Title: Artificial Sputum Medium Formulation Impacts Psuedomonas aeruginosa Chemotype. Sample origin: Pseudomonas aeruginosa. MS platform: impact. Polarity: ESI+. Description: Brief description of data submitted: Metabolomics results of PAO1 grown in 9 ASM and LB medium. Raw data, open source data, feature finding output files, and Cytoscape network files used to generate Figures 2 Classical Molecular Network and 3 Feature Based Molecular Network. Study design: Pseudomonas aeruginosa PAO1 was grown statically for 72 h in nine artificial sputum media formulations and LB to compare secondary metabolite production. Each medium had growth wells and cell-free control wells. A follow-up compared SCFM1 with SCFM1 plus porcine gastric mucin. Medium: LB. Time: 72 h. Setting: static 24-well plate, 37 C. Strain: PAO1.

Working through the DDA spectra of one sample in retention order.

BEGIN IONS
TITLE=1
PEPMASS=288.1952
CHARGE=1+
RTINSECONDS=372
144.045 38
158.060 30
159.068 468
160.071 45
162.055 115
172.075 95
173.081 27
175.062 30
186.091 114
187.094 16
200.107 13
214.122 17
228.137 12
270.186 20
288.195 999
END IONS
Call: Composition C18H26NO2+; not identified further. Likely class: Quinolines and derivatives.
Peak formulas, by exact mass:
  144.045 = C9H6NO+
  158.060 = C10H8NO+
  159.068 = C10H9NO+•
  162.055 = C9H8NO2+
  172.075 = C11H10NO+
  186.091 = C12H12NO+
  288.195 = precursor

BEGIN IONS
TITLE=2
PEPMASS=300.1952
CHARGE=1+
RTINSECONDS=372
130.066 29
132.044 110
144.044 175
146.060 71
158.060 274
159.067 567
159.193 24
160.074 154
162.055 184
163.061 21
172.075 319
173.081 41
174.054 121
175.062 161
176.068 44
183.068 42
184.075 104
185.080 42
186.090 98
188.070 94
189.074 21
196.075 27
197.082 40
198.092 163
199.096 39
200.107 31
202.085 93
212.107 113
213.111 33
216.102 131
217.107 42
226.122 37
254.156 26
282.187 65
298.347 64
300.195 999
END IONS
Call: Level 3: related to the [M+H]+ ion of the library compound, CCCCCC=CCc1c(C)c(O)c2ccccc2[n+]1[O-], with +CH2 (+14.0157 Da). Ion C19H26NO2+, neutral C19H25NO2. Most simply one more CH2 (methylated form or homolog), position undetermined. Treat the relationship as a lead only.
Peak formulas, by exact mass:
  132.044 = C8H6NO+
  144.044 = C9H6NO+
  146.060 = C9H8NO+
  158.060 = C10H8NO+
  159.067 = C10H9NO+•
  162.055 = C9H8NO2+
  172.075 = C11H10NO+
  174.054 = C10H8NO2+
  175.062 = C10H9NO2+•
  184.075 = C12H10NO+
  186.090 = C12H12NO+
  188.070 = C11H10NO2+
  198.092 = C13H12NO+
  200.107 = C13H14NO+
  212.107 = C14H14NO+
  216.102 = C13H14NO2+
  226.122 = C15H16NO+
  300.195 = precursor

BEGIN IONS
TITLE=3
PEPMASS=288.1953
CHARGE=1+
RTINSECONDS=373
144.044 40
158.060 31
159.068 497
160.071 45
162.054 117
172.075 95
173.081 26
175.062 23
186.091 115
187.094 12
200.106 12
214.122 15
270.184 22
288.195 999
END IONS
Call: Composition C18H26NO2+; not identified further. Likely class: Quinolines and derivatives.
Peak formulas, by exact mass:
  144.044 = C9H6NO+
  158.060 = C10H8NO+
  159.068 = C10H9NO+•
  162.054 = C9H8NO2+
  172.075 = C11H10NO+
  186.091 = C12H12NO+
  270.184 = C18H24NO+
  288.195 = precursor

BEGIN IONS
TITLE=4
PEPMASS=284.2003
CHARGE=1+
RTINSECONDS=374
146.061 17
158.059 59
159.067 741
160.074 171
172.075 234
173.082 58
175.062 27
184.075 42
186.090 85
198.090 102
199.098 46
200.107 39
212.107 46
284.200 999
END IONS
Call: Likely formula C19H25NO ([M+H]+, ion C19H26NO+). Likely class: Quinolines and derivatives.
Peak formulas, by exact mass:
  158.059 = C10H8NO+
  159.067 = C10H9NO+•
  172.075 = C11H10NO+
  184.075 = C12H10NO+
  186.090 = C12H12NO+
  198.090 = C13H12NO+
  200.107 = C13H14NO+
  212.107 = C14H14NO+
  284.200 = precursor
Ranked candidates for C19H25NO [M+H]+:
  CCCCCCCC=CCc1cc(=O)c2ccccc2[nH]1 (in silico) (0.10)
  none of these (0.90)

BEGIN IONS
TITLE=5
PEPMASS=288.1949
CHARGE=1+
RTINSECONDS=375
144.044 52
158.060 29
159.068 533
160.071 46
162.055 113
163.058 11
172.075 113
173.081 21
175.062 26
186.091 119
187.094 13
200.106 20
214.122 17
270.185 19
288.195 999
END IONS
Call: Composition C18H26NO2+; not identified further. Likely class: Quinolines and derivatives.
Peak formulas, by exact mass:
  144.044 = C9H6NO+
  158.060 = C10H8NO+
  159.068 = C10H9NO+•
  162.055 = C9H8NO2+
  172.075 = C11H10NO+
  186.091 = C12H12NO+
  288.195 = precursor

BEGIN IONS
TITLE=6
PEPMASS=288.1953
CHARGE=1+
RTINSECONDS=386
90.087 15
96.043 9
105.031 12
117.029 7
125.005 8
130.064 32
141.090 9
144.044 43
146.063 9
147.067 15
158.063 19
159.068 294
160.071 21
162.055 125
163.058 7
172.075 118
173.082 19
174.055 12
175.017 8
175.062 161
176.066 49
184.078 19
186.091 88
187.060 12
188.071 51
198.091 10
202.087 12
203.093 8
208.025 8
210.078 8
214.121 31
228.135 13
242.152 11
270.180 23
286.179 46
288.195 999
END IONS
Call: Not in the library, but it fragments like a known compound (CCCCCCCCCc1c(C)c(O)c2ccccc2[n+]1[O-]) offset by -14.0157 = -CH2. That gives C18H25NO2 ([M+H]+). The link is tentative.
Peak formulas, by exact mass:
  130.064 = C9H8N+
  144.044 = C9H6NO+
  159.068 = C10H9NO+•
  162.055 = C9H8NO2+
  172.075 = C11H10NO+
  175.062 = C10H9NO2+•
  186.091 = C12H12NO+
  188.071 = C11H10NO2+
  288.195 = precursor

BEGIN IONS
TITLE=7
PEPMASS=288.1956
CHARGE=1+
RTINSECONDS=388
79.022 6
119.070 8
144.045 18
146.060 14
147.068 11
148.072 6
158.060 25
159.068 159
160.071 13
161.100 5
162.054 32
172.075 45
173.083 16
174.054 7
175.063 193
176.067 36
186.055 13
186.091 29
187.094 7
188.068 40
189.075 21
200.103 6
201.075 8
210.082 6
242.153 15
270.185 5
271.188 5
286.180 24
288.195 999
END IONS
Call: Composition C18H26NO2+; not identified further. Likely class: Quinolines and derivatives.
Peak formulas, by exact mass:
  144.045 = C9H6NO+
  146.060 = C9H8NO+
  158.060 = C10H8NO+
  162.054 = C9H8NO2+
  172.075 = C11H10NO+
  175.063 = C10H9NO2+•
  186.091 = C12H12NO+
  242.153 = C16H20NO+
  288.195 = precursor

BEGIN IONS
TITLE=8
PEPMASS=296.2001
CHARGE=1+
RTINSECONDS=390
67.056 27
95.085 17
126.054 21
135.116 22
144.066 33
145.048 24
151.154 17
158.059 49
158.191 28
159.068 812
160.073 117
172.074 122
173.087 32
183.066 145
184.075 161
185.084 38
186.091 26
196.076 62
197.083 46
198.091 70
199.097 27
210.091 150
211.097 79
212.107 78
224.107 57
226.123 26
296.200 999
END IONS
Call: Composition C20H26NO+; not identified further. Likely class: Quinolines and derivatives.
Peak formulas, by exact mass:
  158.059 = C10H8NO+
  159.068 = C10H9NO+•
  183.066 = C12H9NO+•
  184.075 = C12H10NO+
  198.091 = C13H12NO+
  210.091 = C14H12NO+
  212.107 = C14H14NO+
  224.107 = C15H14NO+
  296.200 = precursor

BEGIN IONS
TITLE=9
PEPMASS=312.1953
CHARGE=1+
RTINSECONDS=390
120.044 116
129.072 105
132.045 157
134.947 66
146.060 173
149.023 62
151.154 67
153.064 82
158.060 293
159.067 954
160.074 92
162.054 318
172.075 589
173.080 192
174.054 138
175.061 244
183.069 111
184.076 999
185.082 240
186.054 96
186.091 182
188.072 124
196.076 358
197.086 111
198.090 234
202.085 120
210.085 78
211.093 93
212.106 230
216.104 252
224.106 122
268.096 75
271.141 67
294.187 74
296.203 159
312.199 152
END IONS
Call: Ion C20H26NO2+; neutral C20H25NO2, RDBE 9; structure open.
Peak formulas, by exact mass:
  120.044 = C7H6NO+
  146.060 = C9H8NO+
  158.060 = C10H8NO+
  159.067 = C10H9NO+•
  162.054 = C9H8NO2+
  172.075 = C11H10NO+
  174.054 = C10H8NO2+
  184.076 = C12H10NO+
  186.054 = C11H8NO2+
  186.091 = C12H12NO+
  196.076 = C13H10NO+
  198.090 = C13H12NO+
  202.085 = C12H12NO2+
  212.106 = C14H14NO+
  224.106 = C15H14NO+

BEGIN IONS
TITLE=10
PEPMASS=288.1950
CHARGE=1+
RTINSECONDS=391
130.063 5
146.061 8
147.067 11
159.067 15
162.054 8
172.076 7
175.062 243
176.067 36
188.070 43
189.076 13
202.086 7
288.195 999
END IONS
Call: Composition C18H26NO2+; not identified further. Likely class: Quinolines and derivatives.
Peak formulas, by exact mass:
  175.062 = C10H9NO2+•
  188.070 = C11H10NO2+
  288.195 = precursor

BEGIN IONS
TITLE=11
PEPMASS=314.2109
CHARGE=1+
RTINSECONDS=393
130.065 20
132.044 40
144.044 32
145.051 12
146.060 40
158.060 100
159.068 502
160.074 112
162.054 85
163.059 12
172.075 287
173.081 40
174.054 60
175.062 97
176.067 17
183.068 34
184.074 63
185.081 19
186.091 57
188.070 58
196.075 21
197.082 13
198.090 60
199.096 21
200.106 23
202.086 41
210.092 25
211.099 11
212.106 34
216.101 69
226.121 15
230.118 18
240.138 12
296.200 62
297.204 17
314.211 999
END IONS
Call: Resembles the [M+H]+ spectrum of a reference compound (CCCCCC=CCc1c(C)c(O)c2ccccc2[n+]1[O-], m/z 286.1802); the precursor differs by +C2H4. Likely C20H27NO2, observed as [M+H]+. The link is tentative.
Peak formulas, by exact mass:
  130.065 = C9H8N+
  132.044 = C8H6NO+
  144.044 = C9H6NO+
  146.060 = C9H8NO+
  158.060 = C10H8NO+
  159.068 = C10H9NO+•
  162.054 = C9H8NO2+
  172.075 = C11H10NO+
  174.054 = C10H8NO2+
  175.062 = C10H9NO2+•
  186.091 = C12H12NO+
  188.070 = C11H10NO2+
  198.090 = C13H12NO+
  200.106 = C13H14NO+
  202.086 = C12H12NO2+
  212.106 = C14H14NO+
  216.101 = C13H14NO2+
  226.121 = C15H16NO+
  230.118 = C14H16NO2+
  240.138 = C16H18NO+
  296.200 = C20H26NO+
  314.211 = precursor

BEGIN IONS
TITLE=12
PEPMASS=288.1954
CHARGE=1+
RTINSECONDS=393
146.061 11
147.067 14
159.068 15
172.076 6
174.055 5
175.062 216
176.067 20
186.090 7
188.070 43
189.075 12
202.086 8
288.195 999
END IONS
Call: Composition C18H26NO2+; not identified further. Likely class: Quinolines and derivatives.
Peak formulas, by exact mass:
  175.062 = C10H9NO2+•
  188.070 = C11H10NO2+
  288.195 = precursor
